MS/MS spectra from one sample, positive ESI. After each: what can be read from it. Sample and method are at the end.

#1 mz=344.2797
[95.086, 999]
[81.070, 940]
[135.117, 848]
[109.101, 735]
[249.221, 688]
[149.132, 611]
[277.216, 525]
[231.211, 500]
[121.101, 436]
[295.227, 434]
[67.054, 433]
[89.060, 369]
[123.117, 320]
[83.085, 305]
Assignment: Likely formula C19H34O4 ([M+NH4]+, ion C19H38NO4+). (p = 0.94). It comes off at 5.3 min.
Peak formulas, by exact mass: 67.054 C5H7+ | 81.070 C6H9+ | 83.085 C6H11+ | 95.086 C7H11+ | 109.101 C8H13+ | 121.101 C9H13+ | 123.117 C9H15+ | 135.117 C10H15+ | 149.132 C11H17+ | 231.211 C17H27+ | 249.221 C17H29O+ | 277.216 C18H29O2+ | 295.227 C18H31O3+

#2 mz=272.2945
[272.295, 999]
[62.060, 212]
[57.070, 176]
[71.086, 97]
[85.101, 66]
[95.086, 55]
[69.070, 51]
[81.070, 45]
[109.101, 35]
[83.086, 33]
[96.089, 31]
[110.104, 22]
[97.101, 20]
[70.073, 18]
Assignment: Likely formula C17H37NO ([M+H]+, ion C17H38NO+). (p = 0.94). It comes off at 5.3 min.
Peak formulas, by exact mass: 57.070 C4H9+ | 62.060 C2H8NO+ | 69.070 C5H9+ | 71.086 C5H11+ | 81.070 C6H9+ | 83.086 C6H11+ | 85.101 C6H13+ | 95.086 C7H11+ | 97.101 C7H13+ | 109.101 C8H13+ | 272.295 C17H38NO+ (precursor)

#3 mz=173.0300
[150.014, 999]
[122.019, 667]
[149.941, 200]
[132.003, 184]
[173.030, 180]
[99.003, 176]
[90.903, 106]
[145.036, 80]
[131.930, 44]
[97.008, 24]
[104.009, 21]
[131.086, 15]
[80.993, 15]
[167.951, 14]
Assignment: No annotation. It comes off at 5.3 min.

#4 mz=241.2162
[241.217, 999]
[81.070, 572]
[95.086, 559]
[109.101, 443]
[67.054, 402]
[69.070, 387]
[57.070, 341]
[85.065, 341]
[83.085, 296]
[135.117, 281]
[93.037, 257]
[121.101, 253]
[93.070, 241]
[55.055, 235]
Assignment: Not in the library, but it fragments like FA 18:1 offset by -42.0470 = -C3H6. 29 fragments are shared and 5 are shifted. Formula C15H28O2, [M+H]+. Reads as C3H6 fewer (shorter chain). Treat the relationship as a lead only. It comes off at 5.3 min.
Peak formulas, by exact mass: 55.055 C4H7+ | 57.070 C4H9+ | 67.054 C5H7+ | 69.070 C5H9+ | 81.070 C6H9+ | 83.085 C6H11+ | 85.065 C5H9O+ | 93.070 C7H9+ | 95.086 C7H11+ | 109.101 C8H13+ | 121.101 C9H13+ | 241.217 C15H29O2+ (precursor)

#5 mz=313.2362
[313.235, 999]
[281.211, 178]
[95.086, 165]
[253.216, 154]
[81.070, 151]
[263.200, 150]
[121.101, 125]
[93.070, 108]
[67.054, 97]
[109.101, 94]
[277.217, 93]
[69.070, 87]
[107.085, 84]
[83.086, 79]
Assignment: Level 3: related to the [M+CH3OH+H]+ ion of Acaranoic acid, CCCCCCCCCCC1CC(C(=O)O)C(C)C(=O)O1, with -H2O (-18.0106 Da). 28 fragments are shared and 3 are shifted. That gives C18H33O4+. The formula is firmer than the structure. It comes off at 5.3 min.
Peak formulas, by exact mass: 67.054 C5H7+ | 69.070 C5H9+ | 81.070 C6H9+ | 83.086 C6H11+ | 93.070 C7H9+ | 95.086 C7H11+ | 107.085 C8H11+ | 109.101 C8H13+ | 121.101 C9H13+ | 263.200 C17H27O2+ | 277.217 C18H29O2+ | 281.211 C17H29O3+ | 313.235 C18H33O4+ (precursor)

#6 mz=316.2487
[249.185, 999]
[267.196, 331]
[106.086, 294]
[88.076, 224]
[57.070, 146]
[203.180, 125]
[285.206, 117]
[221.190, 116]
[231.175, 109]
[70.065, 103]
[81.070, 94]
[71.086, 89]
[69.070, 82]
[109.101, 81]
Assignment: The ion is C17H34NO4+. (p = 1.00). It comes off at 5.4 min.
Peak formulas, by exact mass: 57.070 C4H9+ | 69.070 C5H9+ | 71.086 C5H11+ | 81.070 C6H9+ | 109.101 C8H13+ | 203.180 C15H23+ | 221.190 C15H25O+ | 231.175 C16H23O+ | 249.185 C16H25O2+ | 267.196 C16H27O3+ | 285.206 C16H29O4+

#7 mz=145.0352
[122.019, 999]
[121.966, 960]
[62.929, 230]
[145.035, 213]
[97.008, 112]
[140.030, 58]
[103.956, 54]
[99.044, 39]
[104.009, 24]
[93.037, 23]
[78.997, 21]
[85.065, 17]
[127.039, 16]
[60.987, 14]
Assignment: No confident match or formula. It comes off at 5.4 min.

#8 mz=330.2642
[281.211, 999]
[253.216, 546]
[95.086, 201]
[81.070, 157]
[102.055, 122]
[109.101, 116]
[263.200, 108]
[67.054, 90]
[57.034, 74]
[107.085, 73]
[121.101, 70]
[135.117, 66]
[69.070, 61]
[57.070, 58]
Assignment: The ion is C18H36NO4+. (p = 1.00). It comes off at 5.4 min.
Peak formulas, by exact mass: 57.034 C3H5O+ | 57.070 C4H9+ | 67.054 C5H7+ | 69.070 C5H9+ | 81.070 C6H9+ | 95.086 C7H11+ | 107.085 C8H11+ | 109.101 C8H13+ | 121.101 C9H13+ | 135.117 C10H15+ | 253.216 C16H29O2+ | 263.200 C17H27O2+ | 281.211 C17H29O3+

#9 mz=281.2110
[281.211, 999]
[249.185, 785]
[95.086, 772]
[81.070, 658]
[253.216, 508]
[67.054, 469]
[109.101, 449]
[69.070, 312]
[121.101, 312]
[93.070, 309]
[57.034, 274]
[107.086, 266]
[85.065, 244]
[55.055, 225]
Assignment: The ion is C17H29O3+. (p = 0.98). It comes off at 5.4 min.
Peak formulas, by exact mass: 55.055 C4H7+ | 57.034 C3H5O+ | 67.054 C5H7+ | 69.070 C5H9+ | 81.070 C6H9+ | 85.065 C5H9O+ | 93.070 C7H9+ | 95.086 C7H11+ | 107.086 C8H11+ | 109.101 C8H13+ | 121.101 C9H13+ | 249.185 C16H25O2+ | 253.216 C16H29O2+ | 281.211 C17H29O3+ (precursor)

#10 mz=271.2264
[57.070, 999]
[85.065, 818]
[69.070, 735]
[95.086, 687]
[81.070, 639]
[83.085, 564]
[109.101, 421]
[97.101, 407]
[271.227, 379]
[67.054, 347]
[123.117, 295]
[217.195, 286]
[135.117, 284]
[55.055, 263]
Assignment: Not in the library, but it fragments like FA 16:1 offset by +15.9949 = +O. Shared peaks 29, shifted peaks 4. Formula C16H30O3, [M+H]+. Most simply an extra oxygen (hydroxylated or oxidized form), position undetermined. Treat the relationship as a lead only. It comes off at 5.4 min.
Peak formulas, by exact mass: 55.055 C4H7+ | 57.070 C4H9+ | 67.054 C5H7+ | 69.070 C5H9+ | 81.070 C6H9+ | 83.085 C6H11+ | 85.065 C5H9O+ | 95.086 C7H11+ | 97.101 C7H13+ | 109.101 C8H13+ | 123.117 C9H15+ | 135.117 C10H15+ | 271.227 C16H31O3+ (precursor)

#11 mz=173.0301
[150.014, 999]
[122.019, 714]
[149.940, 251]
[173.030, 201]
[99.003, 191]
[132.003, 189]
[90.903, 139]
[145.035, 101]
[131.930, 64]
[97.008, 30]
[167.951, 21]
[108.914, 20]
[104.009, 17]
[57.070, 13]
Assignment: Unknown. It comes off at 5.4 min.

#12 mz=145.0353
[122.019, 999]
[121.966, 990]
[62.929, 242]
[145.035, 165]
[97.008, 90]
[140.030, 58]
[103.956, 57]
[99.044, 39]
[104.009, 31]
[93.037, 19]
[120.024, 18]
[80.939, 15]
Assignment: Unassigned. It comes off at 5.5 min.

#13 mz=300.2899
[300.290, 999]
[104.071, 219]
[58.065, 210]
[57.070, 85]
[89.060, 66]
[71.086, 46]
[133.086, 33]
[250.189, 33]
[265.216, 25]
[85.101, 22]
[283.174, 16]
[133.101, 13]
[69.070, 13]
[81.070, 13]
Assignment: The ion is C18H38NO2+. (p = 1.00). It comes off at 5.5 min.
Peak formulas, by exact mass: 57.070 C4H9+ | 58.065 C3H8N+ | 69.070 C5H9+ | 71.086 C5H11+ | 81.070 C6H9+ | 85.101 C6H13+ | 104.071 C4H10NO2+ | 133.101 C10H13+ | 300.290 C18H38NO2+ (precursor)

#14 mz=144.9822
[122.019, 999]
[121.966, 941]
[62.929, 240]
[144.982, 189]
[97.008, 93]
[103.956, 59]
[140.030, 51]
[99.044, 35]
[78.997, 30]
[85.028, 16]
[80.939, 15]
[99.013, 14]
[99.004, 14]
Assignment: No annotation. It comes off at 5.5 min.

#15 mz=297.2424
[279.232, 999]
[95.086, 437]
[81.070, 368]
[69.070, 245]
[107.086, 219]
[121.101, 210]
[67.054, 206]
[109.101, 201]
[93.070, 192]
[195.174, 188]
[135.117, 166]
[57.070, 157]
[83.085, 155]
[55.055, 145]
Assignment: The ion is C18H33O3+. (p = 1.00). It comes off at 5.5 min.
Peak formulas, by exact mass: 55.055 C4H7+ | 57.070 C4H9+ | 67.054 C5H7+ | 69.070 C5H9+ | 81.070 C6H9+ | 83.085 C6H11+ | 93.070 C7H9+ | 95.086 C7H11+ | 107.086 C8H11+ | 109.101 C8H13+ | 121.101 C9H13+ | 135.117 C10H15+ | 195.174 C13H23O+ | 279.232 C18H31O2+

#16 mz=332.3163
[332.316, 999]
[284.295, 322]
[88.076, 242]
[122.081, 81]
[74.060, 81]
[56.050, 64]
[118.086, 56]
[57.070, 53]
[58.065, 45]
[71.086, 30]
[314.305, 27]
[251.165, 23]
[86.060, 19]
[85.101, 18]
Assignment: The ion is C19H42NO3+. Class: Organonitrogen compounds. (p = 0.97). It comes off at 5.6 min.
Peak formulas, by exact mass: 56.050 C3H6N+ | 57.070 C4H9+ | 58.065 C3H8N+ | 71.086 C5H11+ | 74.060 C3H8NO+ | 85.101 C6H13+ | 86.060 C4H8NO+ | 88.076 C4H10NO+ | 118.086 C5H12NO2+ | 122.081 C4H12NO3+ | 284.295 C18H38NO+ | 314.305 C19H40NO2+ | 332.316 C19H42NO3+ (precursor)

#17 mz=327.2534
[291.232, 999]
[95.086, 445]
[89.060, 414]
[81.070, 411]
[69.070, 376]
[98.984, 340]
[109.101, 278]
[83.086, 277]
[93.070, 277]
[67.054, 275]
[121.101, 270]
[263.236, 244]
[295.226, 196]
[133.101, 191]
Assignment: The ion is C19H35O4+. (p = 1.00). It comes off at 5.6 min.
Peak formulas, by exact mass: 67.054 C5H7+ | 69.070 C5H9+ | 81.070 C6H9+ | 83.086 C6H11+ | 93.070 C7H9+ | 95.086 C7H11+ | 109.101 C8H13+ | 121.101 C9H13+ | 133.101 C10H13+ | 263.236 C18H31O+ | 291.232 C19H31O2+ | 295.226 C18H31O3+

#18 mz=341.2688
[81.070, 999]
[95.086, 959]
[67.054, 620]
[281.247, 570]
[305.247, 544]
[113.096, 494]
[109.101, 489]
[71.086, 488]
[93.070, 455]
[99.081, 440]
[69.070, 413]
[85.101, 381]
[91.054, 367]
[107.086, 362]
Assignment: Level 3: related to FA 18:2;O, with +C2H4O (+44.0262 Da). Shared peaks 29, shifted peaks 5. That gives C20H36O4 ([M+H]+). The scaffold is a hypothesis. It comes off at 5.6 min.
Peak formulas, by exact mass: 67.054 C5H7+ | 69.070 C5H9+ | 71.086 C5H11+ | 81.070 C6H9+ | 85.101 C6H13+ | 91.054 C7H7+ | 93.070 C7H9+ | 95.086 C7H11+ | 99.081 C6H11O+ | 107.086 C8H11+ | 109.101 C8H13+ | 113.096 C7H13O+ | 305.247 C20H33O2+

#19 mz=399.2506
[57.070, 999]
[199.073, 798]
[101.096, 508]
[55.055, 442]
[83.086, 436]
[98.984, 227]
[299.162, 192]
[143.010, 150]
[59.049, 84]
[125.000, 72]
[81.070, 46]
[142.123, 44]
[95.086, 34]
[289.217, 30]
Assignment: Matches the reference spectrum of Tri(butoxyethyl)phosphate. Formula C18H39O7P, ion [M+H]+, structure CCCCOCCOP(=O)(OCCOCCCC)OCCOCCCC. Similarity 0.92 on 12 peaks. It comes off at 5.7 min.
Peak formulas, by exact mass: 55.055 C4H7+ | 57.070 C4H9+ | 59.049 C3H7O+ | 83.086 C6H11+ | 98.984 H4O4P+ | 101.096 C6H13O+ | 125.000 C2H6O4P+ | 143.010 C2H8O5P+ | 199.073 C6H16O5P+ | 299.162 C12H28O6P+

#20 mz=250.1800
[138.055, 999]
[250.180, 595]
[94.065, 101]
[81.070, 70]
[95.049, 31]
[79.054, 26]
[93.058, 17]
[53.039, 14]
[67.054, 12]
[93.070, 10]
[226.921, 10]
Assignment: Likely formula C15H23NO2 ([M+H]+, ion C15H24NO2+). Class: Benzene and substituted derivatives. (p = 0.99). It comes off at 5.7 min.
Peak formulas, by exact mass: 81.070 C6H9+ | 94.065 C6H8N+ | 138.055 C7H8NO2+ | 250.180 C15H24NO2+ (precursor)

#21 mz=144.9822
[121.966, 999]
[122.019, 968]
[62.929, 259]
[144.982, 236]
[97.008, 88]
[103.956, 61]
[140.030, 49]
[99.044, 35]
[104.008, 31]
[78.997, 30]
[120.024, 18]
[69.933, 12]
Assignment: Unknown. It comes off at 5.7 min.

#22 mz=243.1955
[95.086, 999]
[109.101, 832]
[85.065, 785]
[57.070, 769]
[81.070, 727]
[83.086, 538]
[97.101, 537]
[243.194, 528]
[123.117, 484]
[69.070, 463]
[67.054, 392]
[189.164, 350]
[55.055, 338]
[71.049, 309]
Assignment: Likely formula C14H26O3 ([M+H]+, ion C14H27O3+). (p = 0.94). It comes off at 5.7 min.
Peak formulas, by exact mass: 55.055 C4H7+ | 57.070 C4H9+ | 67.054 C5H7+ | 69.070 C5H9+ | 71.049 C4H7O+ | 81.070 C6H9+ | 83.086 C6H11+ | 85.065 C5H9O+ | 95.086 C7H11+ | 97.101 C7H13+ | 109.101 C8H13+ | 123.117 C9H15+ | 189.164 C14H21+ | 243.194 C14H27O3+ (precursor)

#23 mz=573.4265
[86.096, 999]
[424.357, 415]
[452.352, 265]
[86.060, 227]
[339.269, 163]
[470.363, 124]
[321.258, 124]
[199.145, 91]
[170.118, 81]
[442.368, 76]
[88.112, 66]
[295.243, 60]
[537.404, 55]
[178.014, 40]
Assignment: The ion is C34H57N2O5+. Class: Steroids and steroid derivatives. (p = 1.00). It comes off at 5.7 min.
Peak formulas, by exact mass: 86.060 C4H8NO+ | 86.096 C5H12N+ | 88.112 C5H14N+ | 170.118 C9H16NO2+ | 199.145 C10H19N2O2+ | 295.243 C22H31+ | 321.258 C24H33+ | 339.269 C24H35O+ | 424.357 C29H46NO+ | 442.368 C29H48NO2+ | 452.352 C30H46NO2+ | 470.363 C30H48NO3+ | 537.404 C34H53N2O3+

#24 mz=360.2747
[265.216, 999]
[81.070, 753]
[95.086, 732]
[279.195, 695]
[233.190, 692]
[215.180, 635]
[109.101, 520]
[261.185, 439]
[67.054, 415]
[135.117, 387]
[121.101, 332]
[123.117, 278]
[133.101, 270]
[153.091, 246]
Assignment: Likely formula C19H34O5 ([M+NH4]+, ion C19H38NO5+). (p = 0.97). It comes off at 5.8 min.
Peak formulas, by exact mass: 67.054 C5H7+ | 81.070 C6H9+ | 95.086 C7H11+ | 109.101 C8H13+ | 121.101 C9H13+ | 123.117 C9H15+ | 133.101 C10H13+ | 135.117 C10H15+ | 153.091 C9H13O2+ | 215.180 C16H23+ | 233.190 C16H25O+ | 261.185 C17H25O2+ | 265.216 C17H29O2+ | 279.195 C17H27O3+

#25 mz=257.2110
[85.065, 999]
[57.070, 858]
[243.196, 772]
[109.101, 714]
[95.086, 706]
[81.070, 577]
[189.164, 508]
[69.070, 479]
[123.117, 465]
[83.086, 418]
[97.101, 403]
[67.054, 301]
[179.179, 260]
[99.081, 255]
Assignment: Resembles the [M+H]+ spectrum of FA 16:1 (m/z 255.2319); the precursor differs by +O -CH2. 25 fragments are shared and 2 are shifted. So [M+H]+ of C15H28O3. The scaffold is a hypothesis. It comes off at 5.8 min.
Peak formulas, by exact mass: 57.070 C4H9+ | 67.054 C5H7+ | 69.070 C5H9+ | 81.070 C6H9+ | 83.086 C6H11+ | 85.065 C5H9O+ | 95.086 C7H11+ | 97.101 C7H13+ | 99.081 C6H11O+ | 109.101 C8H13+ | 123.117 C9H15+

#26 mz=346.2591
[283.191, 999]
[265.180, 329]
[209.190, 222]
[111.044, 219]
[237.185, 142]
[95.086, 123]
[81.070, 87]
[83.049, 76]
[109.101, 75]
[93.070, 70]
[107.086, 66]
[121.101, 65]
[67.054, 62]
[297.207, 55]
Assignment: Likely formula C18H32O5 ([M+NH4]+, ion C18H36NO5+). (p = 0.99). It comes off at 5.8 min.
Peak formulas, by exact mass: 67.054 C5H7+ | 81.070 C6H9+ | 83.049 C5H7O+ | 93.070 C7H9+ | 95.086 C7H11+ | 107.086 C8H11+ | 109.101 C8H13+ | 111.044 C6H7O2+ | 121.101 C9H13+ | 209.190 C14H25O+ | 237.185 C15H25O2+ | 265.180 C16H25O3+ | 283.191 C16H27O4+ | 297.207 C17H29O4+

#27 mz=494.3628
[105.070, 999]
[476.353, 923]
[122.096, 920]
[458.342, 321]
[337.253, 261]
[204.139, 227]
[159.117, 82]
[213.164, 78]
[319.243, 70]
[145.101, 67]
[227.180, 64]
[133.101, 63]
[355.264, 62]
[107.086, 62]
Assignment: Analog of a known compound (CC(CCC(=O)O)C1CCC2C3C(O)CC4CC(NCCc5ccccc5)CCC4(C)C3CCC12C); mass difference -2.0157, -H2. (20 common, 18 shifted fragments) That gives C32H47NO3 ([M+H]+). Probably two fewer hydrogens (one more ring or double bond); the site is not known. The formula is firmer than the structure. It comes off at 5.9 min.
Peak formulas, by exact mass: 105.070 C8H9+ | 107.086 C8H11+ | 122.096 C8H12N+ | 133.101 C10H13+ | 145.101 C11H13+ | 159.117 C12H15+ | 204.139 C13H18NO+ | 213.164 C16H21+ | 227.180 C17H23+ | 319.243 C24H31+ | 337.253 C24H33O+ | 458.342 C32H44NO+ | 476.353 C32H46NO2+

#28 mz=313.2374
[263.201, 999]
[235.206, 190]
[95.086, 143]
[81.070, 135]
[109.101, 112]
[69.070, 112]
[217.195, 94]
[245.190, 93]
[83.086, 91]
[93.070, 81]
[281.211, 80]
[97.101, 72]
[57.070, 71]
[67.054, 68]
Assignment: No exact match. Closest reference: Acaranoic acid, CCCCCCCCCCC1CC(C(=O)O)C(C)C(=O)O1 ([M+H]+ 299.2217), shifted by +14.0157 (+CH2). 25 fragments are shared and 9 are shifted. So [M+H]+ of C18H32O4. Likely change: one more CH2 (methylated form or homolog). The scaffold is a hypothesis. It comes off at 6.0 min.
Peak formulas, by exact mass: 57.070 C4H9+ | 67.054 C5H7+ | 69.070 C5H9+ | 81.070 C6H9+ | 83.086 C6H11+ | 93.070 C7H9+ | 95.086 C7H11+ | 97.101 C7H13+ | 109.101 C8H13+ | 217.195 C16H25+ | 235.206 C16H27O+ | 245.190 C17H25O+ | 263.201 C17H27O2+ | 281.211 C17H29O3+

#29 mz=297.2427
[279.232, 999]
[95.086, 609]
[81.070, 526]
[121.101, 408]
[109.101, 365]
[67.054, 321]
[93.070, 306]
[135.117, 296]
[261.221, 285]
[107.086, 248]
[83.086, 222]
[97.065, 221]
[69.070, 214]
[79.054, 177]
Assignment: The ion is C18H33O3+. (p = 1.00). It comes off at 6.0 min.
Peak formulas, by exact mass: 67.054 C5H7+ | 69.070 C5H9+ | 79.054 C6H7+ | 81.070 C6H9+ | 83.086 C6H11+ | 93.070 C7H9+ | 95.086 C7H11+ | 97.065 C6H9O+ | 107.086 C8H11+ | 109.101 C8H13+ | 121.101 C9H13+ | 135.117 C10H15+ | 261.221 C18H29O+ | 279.232 C18H31O2+

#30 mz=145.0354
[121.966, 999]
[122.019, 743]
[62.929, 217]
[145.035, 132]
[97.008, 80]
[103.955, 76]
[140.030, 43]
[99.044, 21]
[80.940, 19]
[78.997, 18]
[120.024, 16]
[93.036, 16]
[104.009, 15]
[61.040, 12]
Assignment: Unassigned. It comes off at 6.0 min.

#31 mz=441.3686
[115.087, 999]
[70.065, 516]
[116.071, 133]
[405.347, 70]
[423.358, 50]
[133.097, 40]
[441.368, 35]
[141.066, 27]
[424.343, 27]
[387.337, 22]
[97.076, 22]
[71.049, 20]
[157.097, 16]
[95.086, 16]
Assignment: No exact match. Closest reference: FA 17:1 amide of ornithine ([M+H]+ 383.3268), shifted by +58.0419 (+C3H6O). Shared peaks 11, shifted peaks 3. Likely C25H48N2O4, observed as [M+H]+. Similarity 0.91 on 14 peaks. It comes off at 6.0 min.
Peak formulas, by exact mass: 70.065 C4H8N+ | 71.049 C4H7O+ | 95.086 C7H11+ | 97.076 C5H9N2+ | 115.087 C5H11N2O+ | 116.071 C5H10NO2+ | 133.097 C5H13N2O2+ | 405.347 C25H45N2O2+ | 423.358 C25H47N2O3+ | 424.343 C25H46NO4+ | 441.368 C25H49N2O4+ (precursor)

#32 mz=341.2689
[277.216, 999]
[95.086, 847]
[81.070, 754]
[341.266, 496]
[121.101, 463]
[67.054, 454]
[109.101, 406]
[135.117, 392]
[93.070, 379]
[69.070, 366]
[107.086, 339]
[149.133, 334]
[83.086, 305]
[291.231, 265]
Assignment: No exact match. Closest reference: FA 18:1;O2 ([M+H-H2O]+ 297.2424), shifted by +44.0262 (+C2H4O). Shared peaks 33, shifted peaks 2. That gives C20H37O4+. Treat the relationship as a lead only. It comes off at 6.0 min.
Peak formulas, by exact mass: 67.054 C5H7+ | 69.070 C5H9+ | 81.070 C6H9+ | 83.086 C6H11+ | 93.070 C7H9+ | 95.086 C7H11+ | 107.086 C8H11+ | 109.101 C8H13+ | 121.101 C9H13+ | 135.117 C10H15+ | 149.133 C11H17+ | 341.266 C20H37O4+ (precursor)

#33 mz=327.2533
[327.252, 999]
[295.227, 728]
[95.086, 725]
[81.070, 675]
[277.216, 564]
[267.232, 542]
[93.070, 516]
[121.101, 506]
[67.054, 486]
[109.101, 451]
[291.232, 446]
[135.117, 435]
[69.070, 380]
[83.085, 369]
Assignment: Likely formula C19H34O4 ([M+H]+, ion C19H35O4+). (p = 0.72). It comes off at 6.0 min.
Peak formulas, by exact mass: 67.054 C5H7+ | 69.070 C5H9+ | 81.070 C6H9+ | 83.085 C6H11+ | 93.070 C7H9+ | 95.086 C7H11+ | 109.101 C8H13+ | 121.101 C9H13+ | 135.117 C10H15+ | 267.232 C17H31O2+ | 277.216 C18H29O2+ | 291.232 C19H31O2+ | 295.227 C18H31O3+ | 327.252 C19H35O4+ (precursor)

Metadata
Organism: Ruegeria arenilitoris
MS platform: Q Exactive Plus
Study design: Extracts of marine coral-associated bacterial isolates grown on different media were profiled by LC-MS/MS for molecular networking. The design is a survey of isolates rather than a controlled comparison.
Preparation in this study: Bacterial cultures extracted with ethyl acetate; Q Exactive Plus, electrospray positive mode.
Run details: material: bacterial culture extract from marine coral isolate; extract: ethyl acetate; method: Q Exactive Plus, positive ESI
Title: 18 Bacterial Strains 03092020
Keywords: marine, bacteria
Accession: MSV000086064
